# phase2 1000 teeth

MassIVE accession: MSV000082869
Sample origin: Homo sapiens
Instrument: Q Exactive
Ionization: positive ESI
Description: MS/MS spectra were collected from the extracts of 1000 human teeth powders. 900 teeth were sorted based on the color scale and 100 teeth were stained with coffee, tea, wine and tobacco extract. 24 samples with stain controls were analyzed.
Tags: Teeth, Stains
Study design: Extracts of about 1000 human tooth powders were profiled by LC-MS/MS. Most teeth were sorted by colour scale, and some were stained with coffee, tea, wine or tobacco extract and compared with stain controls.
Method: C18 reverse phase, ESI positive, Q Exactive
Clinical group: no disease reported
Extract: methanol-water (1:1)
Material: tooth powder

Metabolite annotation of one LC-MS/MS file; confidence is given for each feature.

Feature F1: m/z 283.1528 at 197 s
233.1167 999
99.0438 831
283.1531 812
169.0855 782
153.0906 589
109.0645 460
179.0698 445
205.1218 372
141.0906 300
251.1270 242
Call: The ion is C15H23O5+.
Fragment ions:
99.0438 C5H7O2+
109.0645 C7H9O+
141.0906 C8H13O2+
153.0906 C9H13O2+
169.0855 C9H13O3+
179.0698 C10H11O3+
205.1218 C13H17O2+ (C2H6O3 lost)
233.1167 C14H17O3+ (CH6O2 lost)
251.1270 C14H19O4+ (CH4O lost)
283.1531 precursor

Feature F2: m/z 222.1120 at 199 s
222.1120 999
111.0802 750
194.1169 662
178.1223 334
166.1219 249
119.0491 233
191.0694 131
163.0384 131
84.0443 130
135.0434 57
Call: The ion is C12H16NO3+.
Fragment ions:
84.0443 C4H6NO+
111.0802 C7H11O+
119.0491 C8H7O+
135.0434 C8H7O2+ (C4H9NO lost)
163.0384 C9H7O3+ (C3H9N lost)
166.1219 C10H16NO+ (C2O2 lost)
178.1223 C11H16NO+ (CO2 lost)
191.0694 C11H11O3+ (CH5N lost)
194.1169 C11H16NO2+ (CO lost)
222.1120 precursor

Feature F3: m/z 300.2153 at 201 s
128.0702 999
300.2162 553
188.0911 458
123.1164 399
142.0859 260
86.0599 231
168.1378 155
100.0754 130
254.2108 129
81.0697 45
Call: Likely formula C16H29NO4 ([M+H]+, ion C16H30NO4+).
Fragment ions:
81.0697 C6H9+
86.0599 C4H8NO+
100.0754 C5H10NO+
123.1164 C9H15+
128.0702 C6H10NO2+
142.0859 C7H12NO2+
168.1378 C10H18NO+
188.0911 C8H14NO4+
254.2108 C15H28NO2+ (CH2O2 lost)
300.2162 precursor

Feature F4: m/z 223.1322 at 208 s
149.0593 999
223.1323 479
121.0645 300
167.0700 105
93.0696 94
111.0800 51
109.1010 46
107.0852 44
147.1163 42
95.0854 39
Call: The ion is C13H19O3+.
Fragment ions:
93.0696 C7H9+
107.0852 C8H11+
109.1010 C8H13+
111.0800 C7H11O+
121.0645 C8H9O+
147.1163 C11H15+ (C2H4O3 lost)
149.0593 C9H9O2+ (C4H10O lost)
167.0700 C9H11O3+ (C4H8 lost)
223.1323 precursor

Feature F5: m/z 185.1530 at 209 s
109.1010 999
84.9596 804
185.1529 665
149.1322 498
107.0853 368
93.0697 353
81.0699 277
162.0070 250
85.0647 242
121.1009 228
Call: Likely formula C11H20O2 ([M+H]+, ion C11H21O2+).
Fragment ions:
81.0699 C6H9+
85.0647 C5H9O+
93.0697 C7H9+ (C4H12O2 lost)
107.0853 C8H11+ (C3H10O2 lost)
109.1010 C8H13+ (C3H8O2 lost)
121.1009 C9H13+ (C2H8O2 lost)
149.1322 C11H17+ (2 H2O lost)
185.1529 precursor

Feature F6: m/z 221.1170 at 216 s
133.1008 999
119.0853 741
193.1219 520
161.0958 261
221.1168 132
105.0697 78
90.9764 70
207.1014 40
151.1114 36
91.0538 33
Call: The ion is C13H17O3+.
Fragment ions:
105.0697 C8H9+
119.0853 C9H11+
133.1008 C10H13+ (C3H4O3 lost)
161.0958 C11H13O+ (C2H4O2 lost)
193.1219 C12H17O2+ (CO lost)
221.1168 precursor

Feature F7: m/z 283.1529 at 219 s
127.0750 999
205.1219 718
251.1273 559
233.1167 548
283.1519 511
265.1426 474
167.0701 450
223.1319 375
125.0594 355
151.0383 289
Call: The ion is C15H23O5+.
Fragment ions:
125.0594 C7H9O2+
127.0750 C7H11O2+
151.0383 C8H7O3+
167.0701 C9H11O3+
205.1219 C13H17O2+ (C2H6O3 lost)
223.1319 C13H19O3+ (C2H4O2 lost)
233.1167 C14H17O3+ (CH6O2 lost)
251.1273 C14H19O4+ (CH4O lost)
265.1426 C15H21O4+ (H2O lost)
283.1519 precursor

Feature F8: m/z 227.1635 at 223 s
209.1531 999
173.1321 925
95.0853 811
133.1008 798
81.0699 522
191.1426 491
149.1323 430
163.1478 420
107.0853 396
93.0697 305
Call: The ion is C13H23O3+.
Fragment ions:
81.0699 C6H9+
93.0697 C7H9+
95.0853 C7H11+
107.0853 C8H11+
133.1008 C10H13+ (C3H10O3 lost)
149.1323 C11H17+ (C2H6O3 lost)
163.1478 C12H19+ (CH2O2 + H2O lost)
173.1321 C13H17+ (3 H2O lost)
191.1426 C13H19O+ (2 H2O lost)
209.1531 C13H21O2+ (H2O lost)

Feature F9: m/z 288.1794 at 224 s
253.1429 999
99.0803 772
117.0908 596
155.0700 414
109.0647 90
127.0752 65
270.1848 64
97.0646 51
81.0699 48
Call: Likely formula C14H22O5 ([M+NH4]+, ion C14H26NO5+).
Fragment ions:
81.0699 C6H9+
97.0646 C6H9O+
99.0803 C6H11O+
109.0647 C7H9O+
117.0908 C6H13O2+
127.0752 C7H11O2+
155.0700 C8H11O3+
253.1429 C14H21O4+ (H2O + NH3 lost)

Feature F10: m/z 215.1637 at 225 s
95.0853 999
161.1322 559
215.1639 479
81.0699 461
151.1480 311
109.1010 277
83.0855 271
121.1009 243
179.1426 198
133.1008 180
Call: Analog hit: 3-Hydroxydecanoic acid | CCCCCCCC(O)CC(=O)O | [M+H]+ | delta +26.0157 | +C2H2. That gives C12H22O3 ([M+H]+). Most simply C2H2 more (two carbons and a double bond), position undetermined. The formula is firmer than the structure.
Fragment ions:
81.0699 C6H9+
83.0855 C6H11+
95.0853 C7H11+
109.1010 C8H13+
121.1009 C9H13+ (C3H10O3 lost)
133.1008 C10H13+ (C2H10O3 lost)
161.1322 C12H17+ (3 H2O lost)
179.1426 C12H19O+ (2 H2O lost)
215.1639 precursor

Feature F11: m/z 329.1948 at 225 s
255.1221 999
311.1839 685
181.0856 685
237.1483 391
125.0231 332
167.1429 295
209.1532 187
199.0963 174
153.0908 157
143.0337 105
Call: The ion is C17H29O6+.
Fragment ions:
125.0231 C6H5O3+
143.0337 C6H7O4+
153.0908 C9H13O2+
167.1429 C11H19O+
181.0856 C10H13O3+
199.0963 C10H15O4+
209.1532 C13H21O2+
237.1483 C14H21O3+ (C3H8O3 lost)
255.1221 C13H19O5+ (C4H10O lost)
311.1839 C17H27O5+ (H2O lost)

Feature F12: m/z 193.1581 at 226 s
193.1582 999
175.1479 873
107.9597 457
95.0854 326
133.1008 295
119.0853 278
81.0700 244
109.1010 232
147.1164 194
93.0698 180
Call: The ion is C13H21O+. Possibly formed in the source.
Fragment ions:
81.0700 C6H9+
93.0698 C7H9+
95.0854 C7H11+ (C6H10O lost)
109.1010 C8H13+ (C5H8O lost)
119.0853 C9H11+ (C4H10O lost)
133.1008 C10H13+ (C3H8O lost)
147.1164 C11H15+ (C2H6O lost)
175.1479 C13H19+ (H2O lost)
193.1582 precursor
